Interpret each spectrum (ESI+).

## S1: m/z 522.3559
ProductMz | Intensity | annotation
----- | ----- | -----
86.095 | 6 | C5H12N+
124.998 | 11 | 
135.118 | 7 | 
155.009 | 7 | C3H8O5P+
184.073 | 100 | 
185.076 | 21 | 
187.921 | 5 | 
266.254 | 7 | 
339.290 | 21 | C21H39O3+
352.288 | 6 | 
Assignment: The ion is C26H53NO7P+. Likely class: Glycerophospholipids. It comes off at 403 s.

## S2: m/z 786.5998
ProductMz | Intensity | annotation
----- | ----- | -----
104.044 | 9 | 
175.134 | 11 | C9H19O3+
184.072 | 100 | 
184.114 | 10 | 
259.066 | 10 | 
340.262 | 11 | 
483.256 | 9 | 
542.304 | 10 | 
605.551 | 14 | C39H73O4+
755.835 | 11 | 
Assignment: Level 3: PC 36:2 | C44H84NO8P | [M+H]+. It comes off at 381 s.

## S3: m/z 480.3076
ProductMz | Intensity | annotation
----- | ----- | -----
97.104 | 12 | 
107.084 | 16 | C8H11+
109.102 | 25 | 
135.117 | 22 | C10H15+
149.134 | 13 | 
197.026 | 11 | 
265.255 | 10 | 
308.292 | 19 | C20H38NO+
339.288 | 100 | C21H39O3+
340.293 | 10 | 
Assignment: Lipid: LPE 18:1 (C23H46NO7P, [M+H]+). The chain is known only by its carbons and double bonds. It comes off at 402 s.

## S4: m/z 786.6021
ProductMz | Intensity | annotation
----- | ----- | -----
95.083 | 6 | 
104.110 | 5 | 
129.145 | 5 | 
184.072 | 100 | 
184.970 | 6 | 
185.074 | 18 | 
267.259 | 6 | 
603.588 | 7 | 
605.549 | 13 | C39H73O4+
786.600 | 14 | C44H85NO8P+ (precursor)
Assignment: phosphatidylcholine; PC 36:2; C44H84NO8P; [M+H]+. It comes off at 413 s.

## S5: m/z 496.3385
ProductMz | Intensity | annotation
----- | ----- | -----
86.095 | 8 | 
125.002 | 16 | 
151.175 | 7 | 
171.192 | 7 | 
184.072 | 100 | 
185.076 | 8 | 
186.076 | 7 | C8H12NO4+
196.034 | 7 | 
267.017 | 7 | 
437.203 | 14 | 
Assignment: The ion is C24H51NO7P+. Likely class: Glycerophospholipids. It comes off at 397 s.

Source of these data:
Species named by the depositors: Homo sapiens
Acquired on: maXis
Preparation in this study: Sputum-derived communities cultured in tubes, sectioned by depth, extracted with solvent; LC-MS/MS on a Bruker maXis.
Run details: material: sputum culture section; treatment: tobramycin
Study: 3D WinCF Tubes
Tags: cystic fibrosis
